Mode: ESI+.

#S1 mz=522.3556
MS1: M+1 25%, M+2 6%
60.0816 [15] | 86.0970 [69] <C5H12N+> | 88.1124 [11] | 92.0755 [12] | 104.1079 [18] |
125.0000 [40] <C2H6O4P+> | 184.0733 [999] <C5H15NO4P+> | 185.0766 [53] | 316.7203 [11] | 336.3871 [11] |
444.9369 [11] | 504.3324 [13]
Interpretation: Composition C26H53NO7P+; not identified further. Class: Glycerophospholipids. Estimated probability 1.00. Eluted at 6.1 min. Energy setting: 30.

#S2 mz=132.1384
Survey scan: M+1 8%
55.0552 [6] | 58.0660 [53] <C3H8N+ (loss of C4H10O)> | 72.0815 [323] <C4H10N+ (loss of C3H8O)> | 73.0656 [11] | 73.0848 [15] |
73.0893 [17] | 74.0606 [6] | 75.0270 [7] | 76.0764 [5] | 86.0970 [519] <C5H12N+ (loss of C2H6O)> |
87.1003 [30] | 88.0761 [9] | 88.1126 [25] <C5H14N+ (loss of C2H4O)> | 90.0919 [513] <C4H12NO+ (loss of C3H6)> | 91.0952 [26] |
92.0534 [6] | 93.0374 [8] | 100.1125 [51] <C6H14N+ (loss of CH4O)> | 114.1280 [40] <C7H16N+ (loss of H2O)> | 115.1360 [47] |
130.1591 [27] | 132.1383 [999] <C7H18NO+ (precursor)>
Interpretation: Composition C7H18NO+; not identified further. Class: Organonitrogen compounds. Estimated probability 1.00. Eluted at 6.3 min. Energy setting: 30.

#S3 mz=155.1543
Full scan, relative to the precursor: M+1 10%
55.0551 [8] | 56.0504 [14] <C3H6N+ (loss of C6H13N)> | 57.0708 [28] <C4H9+ (loss of C5H10N2)> | 58.0660 [273] <C3H8N+ (loss of C6H11N)> | 59.0694 [9] |
69.0707 [5] | 70.0659 [46] <C4H8N+ (loss of C5H11N)> | 71.0863 [335] <C5H11+ (loss of C4H8N2)> | 72.0815 [104] <C4H10N+ (loss of C5H9N)> | 72.0895 [17] |
73.0768 [8] | 81.0706 [6] | 82.0657 [12] | 83.0862 [6] | 84.0815 [24] <C5H10N+ (loss of C4H9N)> |
85.0767 [9] | 86.0970 [91] <C5H12N+ (loss of C4H7N)> | 87.1005 [6] | 96.0813 [80] <C6H10N+ (loss of C3H9N)> | 97.0652 [6] |
97.0843 [6] | 98.0969 [41] <C6H12N+ (loss of C3H7N)> | 109.1015 [7] | 113.1077 [8] | 114.0916 [9] |
124.0998 [6] | 138.1276 [26] <C9H16N+ (loss of NH3)> | 153.1386 [162] | 155.1542 [999] <C9H19N2+ (precursor)>
Interpretation: Composition C9H19N2+; not identified further. Estimated probability 0.98. Eluted at 5.8 min. Energy setting: 30.

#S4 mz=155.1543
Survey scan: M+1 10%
55.0551 [10] | 56.0504 [13] <C3H6N+ (loss of C6H13N)> | 57.0707 [27] <C4H9+ (loss of C5H10N2)> | 58.0660 [252] <C3H8N+ (loss of C6H11N)> | 59.0693 [8] |
69.0707 [6] | 70.0659 [46] <C4H8N+ (loss of C5H11N)> | 71.0863 [324] <C5H11+ (loss of C4H8N2)> | 72.0815 [98] <C4H10N+ (loss of C5H9N)> | 72.0896 [19] |
73.0769 [7] | 82.0657 [10] | 84.0813 [24] <C5H10N+ (loss of C4H9N)> | 85.0767 [8] | 86.0970 [88] <C5H12N+ (loss of C4H7N)> |
96.0812 [79] <C6H10N+ (loss of C3H9N)> | 97.0846 [5] | 98.0969 [37] <C6H12N+ (loss of C3H7N)> | 109.1017 [5] | 113.1077 [7] |
114.0918 [6] | 124.0997 [7] | 127.1117 [5] | 138.1277 [26] <C9H16N+ (loss of NH3)> | 153.1385 [154] |
155.1541 [999] <C9H19N2+ (precursor)>
Interpretation: Composition C9H19N2+; not identified further. Estimated probability 0.98. Eluted at 6.2 min. Energy setting: 30.

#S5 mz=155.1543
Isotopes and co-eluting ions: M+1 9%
55.0551 [9] | 56.0505 [10] | 57.0708 [25] <C4H9+ (loss of C5H10N2)> | 58.0660 [250] <C3H8N+ (loss of C6H11N)> | 59.0694 [10] |
69.0708 [7] | 70.0659 [44] <C4H8N+ (loss of C5H11N)> | 71.0863 [315] <C5H11+ (loss of C4H8N2)> | 72.0815 [103] <C4H10N+ (loss of C5H9N)> | 72.0896 [20] |
82.0657 [10] | 84.0814 [26] <C5H10N+ (loss of C4H9N)> | 85.0767 [7] | 86.0970 [99] <C5H12N+ (loss of C4H7N)> | 96.0812 [83] <C6H10N+ (loss of C3H9N)> |
98.0969 [35] <C6H12N+ (loss of C3H7N)> | 113.1076 [9] | 114.0917 [6] | 124.0995 [6] | 127.1117 [7] |
138.1278 [21] <C9H16N+ (loss of NH3)> | 153.1386 [141] | 155.1542 [999] <C9H19N2+ (precursor)>
Interpretation: Composition C9H19N2+; not identified further. Estimated probability 0.98. Eluted at 6.0 min. Energy setting: 30.

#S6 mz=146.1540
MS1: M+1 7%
57.0706 [12] | 58.0660 [279] <C3H8N+ (loss of C5H12O)> | 60.0453 [15] | 60.0817 [61] <C3H10N+ (loss of C5H10O)> | 61.0292 [60] |
62.0608 [58] <C2H8NO+ (loss of C6H12)> | 69.0706 [19] | 72.0814 [26] | 83.0498 [19] | 84.0449 [23] |
84.0813 [15] | 86.0607 [24] | 86.0970 [585] <C5H12N+ (loss of C3H8O)> | 87.0443 [13] | 87.0810 [53] <C5H11O+ (loss of C3H9N)> |
87.1005 [32] | 88.0763 [42] <C4H10NO+ (loss of C4H10)> | 88.1127 [115] <C5H14N+ (loss of C3H6O)> | 90.0918 [22] | 100.1126 [231] <C6H14N+ (loss of C2H6O)> |
101.0601 [15] | 102.0919 [102] <C5H12NO+ (loss of C3H8)> | 102.1282 [325] <C6H16N+ (loss of C2H4O)> | 103.0870 [25] | 103.1316 [55] |
104.1074 [689] <C5H14NO+ (loss of C3H6)> | 104.9019 [11] | 105.1108 [46] | 112.1129 [13] | 114.1281 [15] |
123.0686 [12] | 128.1072 [20] | 128.1438 [14] | 129.1518 [15] | 144.1384 [30] |
146.1539 [999] <C8H20NO+ (precursor)>
Interpretation: Composition C8H20NO+; not identified further. Class: Organonitrogen compounds. Estimated probability 0.93. Eluted at 5.9 min. Energy setting: 30.

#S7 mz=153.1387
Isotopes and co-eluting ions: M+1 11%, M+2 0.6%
55.0552 [34] | 56.0503 [35] | 57.0708 [71] <C4H9+ (loss of C5H8N2)> | 58.0660 [769] <C3H8N+ (loss of C6H9N)> | 69.0706 [12] |
70.0659 [85] <C4H8N+ (loss of C5H9N)> | 71.0611 [13] | 71.0863 [999] <C5H11+ (loss of C4H6N2)> | 72.0815 [301] <C4H10N+ (loss of C5H7N)> | 73.0767 [22] |
82.0658 [35] | 84.0814 [73] <C5H10N+ (loss of C4H7N)> | 85.0766 [24] | 86.0970 [278] <C5H12N+ (loss of C4H5N)> | 96.0813 [89] <C6H10N+ (loss of C3H7N)> |
98.0969 [100] <C6H12N+ (loss of C3H5N)> | 99.0919 [12] | 109.1016 [15] | 113.1076 [26] | 114.0915 [22] |
124.0995 [24] | 138.1277 [86] | 153.1386 [598] <C9H17N2+ (precursor)>
Interpretation: Composition C9H17N2+; not identified further. Estimated probability 0.99. Eluted at 6.1 min. Energy setting: 30.

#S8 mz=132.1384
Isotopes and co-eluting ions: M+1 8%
57.0582 [5] | 58.0660 [62] <C3H8N+ (loss of C4H10O)> | 70.0658 [6] | 72.0815 [334] <C4H10N+ (loss of C3H8O)> | 73.0656 [12] |
73.0848 [15] | 73.0893 [17] | 75.0270 [9] | 76.0764 [5] | 86.0970 [514] <C5H12N+ (loss of C2H6O)> |
87.1003 [30] | 88.0762 [8] | 88.1127 [38] <C5H14N+ (loss of C2H4O)> | 90.0919 [513] <C4H12NO+ (loss of C3H6)> | 91.0951 [25] |
93.0374 [9] | 100.1125 [57] <C6H14N+ (loss of CH4O)> | 114.1280 [39] <C7H16N+ (loss of H2O)> | 115.1359 [48] | 130.1591 [27] |
132.1383 [999] <C7H18NO+ (precursor)>
Interpretation: Composition C7H18NO+; not identified further. Class: Organonitrogen compounds. Estimated probability 1.00. Eluted at 6.0 min. Energy setting: 30.

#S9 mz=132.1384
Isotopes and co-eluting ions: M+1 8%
58.0660 [56] <C3H8N+ (loss of C4H10O)> | 71.0499 [5] | 72.0815 [323] <C4H10N+ (loss of C3H8O)> | 73.0656 [10] | 73.0849 [16] |
73.0893 [14] | 75.0270 [7] | 86.0970 [480] <C5H12N+ (loss of C2H6O)> | 87.1003 [26] | 88.0764 [7] |
88.1126 [25] <C5H14N+ (loss of C2H4O)> | 89.1079 [5] | 90.0919 [500] <C4H12NO+ (loss of C3H6)> | 91.0951 [22] | 93.0373 [9] |
100.1125 [56] <C6H14N+ (loss of CH4O)> | 114.1279 [38] <C7H16N+ (loss of H2O)> | 115.1359 [47] | 130.1591 [31] | 132.1383 [999] <C7H18NO+ (precursor)>
Interpretation: Composition C7H18NO+; not identified further. Class: Organonitrogen compounds. Estimated probability 1.00. Eluted at 6.1 min. Energy setting: 30.

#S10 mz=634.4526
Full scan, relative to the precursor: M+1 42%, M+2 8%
57.0709 [183] <C4H9+> | 71.0864 [340] <C5H11+> | 89.0603 [999] <C4H9O2+> | 121.0653 [225] <C8H9O+> | 133.0858 [638] <C6H13O3+> |
141.1640 [149] <C10H21+> | 142.0498 [140] | 165.0912 [286] <C10H13O2+> | 177.1124 [231] <C8H17O4+> | 184.0746 [214] <C9H12O4+•> |
242.8973 [181] | 247.2061 [327] <C17H27O+> | 268.1083 [148] | 291.2328 [299] <C19H31O2+> | 368.8521 [183] |
503.4456 [197]
Interpretation: Nonoxynol-9, CCCCCCCCCc1ccc(OCCOCCOCCOCCOCCOCCOCCOCCOCCO)cc1 or a close isomer (C33H60O10, [M+NH4]+). Class: Phenol ethers. Estimated probability 0.96. Eluted at 5.8 min. Energy setting: 30.
Ranked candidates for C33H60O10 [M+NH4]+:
- Nonoxynol-9, CCCCCCCCCc1ccc(OCCOCCOCCOCCOCCOCCOCCOCCOCCO)cc1 0.32
- CCC(C)CC(C)(CC)c1ccc(OCCOCCOCCOCCOCCOCCOCCOCCOCCO)cc1 0.08
- CCCCCCC(C)(C)c1ccc(OCCOCCOCCOCCOCCOCCOCCOCCOCCO)cc1 0.06
- CCC(C)CCC(CC)c1ccc(OCCOCCOCCOCCOCCOCCOCCOCCOCCO)cc1 0.05
- other 0.49

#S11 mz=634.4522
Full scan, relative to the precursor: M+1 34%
57.0708 [140] <C4H9+> | 71.0863 [300] <C5H11+> | 75.0615 [145] | 89.0602 [999] <C4H9O2+> | 133.0858 [455] <C6H13O3+> |
147.9024 [171] | 268.9985 [173] | 291.2314 [315]
Interpretation: Nonoxynol-9, CCCCCCCCCc1ccc(OCCOCCOCCOCCOCCOCCOCCOCCOCCO)cc1 or a close isomer (C33H60O10, [M+NH4]+). Estimated probability 0.91. Eluted at 6.3 min. Energy setting: 30.
Ranked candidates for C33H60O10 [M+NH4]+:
- Nonoxynol-9, CCCCCCCCCc1ccc(OCCOCCOCCOCCOCCOCCOCCOCCOCCO)cc1 0.35
- CCCCCCC(C)(C)c1ccc(OCCOCCOCCOCCOCCOCCOCCOCCOCCO)cc1 0.03
- other 0.62

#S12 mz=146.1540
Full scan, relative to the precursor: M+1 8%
58.0660 [282] <C3H8N+ (loss of C5H12O)> | 59.0693 [17] | 60.0452 [19] | 60.0817 [62] <C3H10N+ (loss of C5H10O)> | 61.0293 [59] |
62.0609 [73] <C2H8NO+ (loss of C6H12)> | 69.0708 [13] | 72.0817 [18] | 83.0498 [28] | 84.0813 [18] |
86.0607 [28] | 86.0971 [537] <C5H12N+ (loss of C3H8O)> | 87.0449 [13] | 87.0811 [65] <C5H11O+ (loss of C3H9N)> | 87.1003 [32] |
88.0761 [33] <C4H10NO+ (loss of C4H10)> | 88.1127 [93] <C5H14N+ (loss of C3H6O)> | 90.0920 [29] <C4H12NO+ (loss of C4H8)> | 100.1125 [229] <C6H14N+ (loss of C2H6O)> | 101.1158 [17] |
102.0918 [74] <C5H12NO+ (loss of C3H8)> | 102.1281 [334] <C6H16N+ (loss of C2H4O)> | 103.0871 [20] | 103.1315 [46] | 104.1074 [661] <C5H14NO+ (loss of C3H6)> |
105.1108 [32] | 114.1278 [23] | 121.0284 [17] | 128.1071 [19] | 128.1435 [30] <C8H18N+ (loss of H2O)> |
144.1387 [18] | 146.1539 [999] <C8H20NO+ (precursor)>
Interpretation: Composition C8H20NO+; not identified further. Class: Organonitrogen compounds. Estimated probability 0.93. Eluted at 6.1 min. Energy setting: 30.

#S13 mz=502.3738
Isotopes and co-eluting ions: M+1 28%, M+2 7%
57.0709 [225] <C4H9+> | 59.0613 [656] | 71.0862 [466] <C5H11+> | 85.1019 [160] <C6H13+> | 89.0605 [999] |
92.0764 [415] | 121.0650 [352] <C8H9O+> | 133.0858 [815] | 165.0906 [390] | 205.0446 [170] |
247.2041 [252]
Interpretation: C27H52NO7+; most likely C27H48O7 as [M+NH4]+. No structure assigned. Class: Phenol ethers. Estimated probability 0.98. Eluted at 6.0 min. Energy setting: 30.
Ranked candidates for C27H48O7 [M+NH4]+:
- CCCCCCCCCc1ccc(OCCOCCOCCOCCOCCOCCO)cc1 0.50
- CCCCCCC(C)(C)c1ccc(OCCOCCOCCOCCOCCOCCO)cc1 0.07
- other 0.43

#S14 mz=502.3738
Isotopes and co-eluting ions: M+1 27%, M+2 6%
59.0613 [487] | 71.0864 [211] <C5H11+> | 85.1021 [319] <C6H13+> | 89.0604 [999] | 92.0747 [236] |
92.0797 [412] | 121.0645 [255] <C8H9O+> | 133.0861 [431]
Interpretation: C27H52NO7+; most likely C27H48O7 as [M+NH4]+. No structure assigned. Class: Phenol ethers. Estimated probability 0.96. Eluted at 6.2 min. Energy setting: 30.
Ranked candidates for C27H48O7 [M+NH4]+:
- CCCCCCCCCc1ccc(OCCOCCOCCOCCOCCOCCO)cc1 0.50
- CCCCCCC(C)(C)c1ccc(OCCOCCOCCOCCOCCOCCO)cc1 0.07
- other 0.43

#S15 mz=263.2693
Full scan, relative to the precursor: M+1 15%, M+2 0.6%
62.9930 [12] | 72.0816 [16] | 90.0919 [31] | 98.9758 [79] | 101.0089 [31] |
102.9686 [15] | 104.9926 [27] | 116.9861 [25] | 118.1232 [16] | 119.0190 [80] |
121.0168 [22] | 132.1384 [999] <C7H18NO+> | 133.1418 [82] | 137.0293 [13] | 142.0346 [19] |
146.1539 [200] <C8H20NO+> | 147.1580 [14] | 149.0241 [14] | 158.0127 [13] | 160.0455 [120] |
161.0405 [37] | 161.0658 [53] | 162.0427 [36] | 177.9808 [15] | 178.0563 [33] |
179.0769 [36] | 261.1304 [18]
Interpretation: Composition C14H35N2O2+; not identified further. Class: Organonitrogen compounds. This ion alone may not settle the call. Estimated probability 0.91. Eluted at 6.1 min. Energy setting: 30.

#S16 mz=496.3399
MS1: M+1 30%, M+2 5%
59.0612 [213] | 76.0990 [36] | 86.0969 [88] <C5H12N+> | 94.9562 [38] | 104.1076 [39] |
136.9403 [58] | 147.8816 [35] | 162.8434 [39] | 184.0733 [999] <C5H15NO4P+> | 185.0754 [51]
Interpretation: lysophosphatidylcholine; LPC 16:0; C24H50NO7P; [M+H]+. Branching and the place of the chain on the backbone are not determined. Eluted at 5.9 min. Energy setting: 30.

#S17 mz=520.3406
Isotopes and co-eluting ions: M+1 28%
59.0614 [440] | 104.1076 [647] <C5H14NO+> | 184.0735 [999] <C5H15NO4P+> | 375.3395 [347] | 471.8312 [337]
Interpretation: [M+H]+ of LPC 18:2, C26H50NO7P (rule-based lipid annotation). The chain is known only by its carbons and double bonds. Eluted at 5.9 min. Energy setting: 30.

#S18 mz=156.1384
55.0551 [41] <C4H7+> | 56.0504 [35] | 57.0708 [77] <C4H9+ (loss of C5H9NO)> | 58.0660 [828] <C3H8N+ (loss of C6H10O)> | 59.0694 [30] |
69.0706 [17] | 70.0659 [147] <C4H8N+ (loss of C5H10O)> | 71.0863 [999] <C5H11+ (loss of C4H7NO)> | 72.0815 [329] <C4H10N+ (loss of C5H8O)> | 72.0896 [68] |
73.0768 [25] | 82.0658 [40] <C5H8N+ (loss of C4H10O)> | 83.0862 [17] | 84.0814 [75] <C5H10N+ (loss of C4H8O)> | 85.0765 [25] |
86.0970 [295] <C5H12N+ (loss of C4H6O)> | 87.1002 [16] | 96.0812 [241] <C6H10N+ (loss of C3H8O)> | 98.0969 [117] <C6H12N+ (loss of C3H6O)> | 98.9847 [27] |
109.1015 [19] | 113.1075 [26] | 114.0917 [18] | 116.1075 [28] | 116.9722 [15] |
118.1227 [34] | 127.1115 [19] | 138.1275 [72] <C9H16N+ (loss of H2O)> | 153.1386 [255] | 154.1420 [46] |
156.1381 [132] <C9H18NO+ (precursor)>
Interpretation: C9H18NO+; most likely C9H17NO as [M+H]+. No structure assigned. Estimated probability 0.92. Eluted at 6.2 min. Energy setting: 30.

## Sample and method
Organism: Homo sapiens
MS platform: Thermo Q Exactive Orbitrap
Study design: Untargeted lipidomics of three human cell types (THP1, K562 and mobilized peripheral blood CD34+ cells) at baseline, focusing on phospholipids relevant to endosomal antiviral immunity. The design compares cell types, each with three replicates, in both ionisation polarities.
Sample: material: cultured cells; strain: THP1; genotype: IFITM3 overexpression; chromatography: Reversed phase; ACQUITY UPLC HSS T3 (150 x 2.1mm,1.8um); group: THP1 Oe-IFITM3
Title: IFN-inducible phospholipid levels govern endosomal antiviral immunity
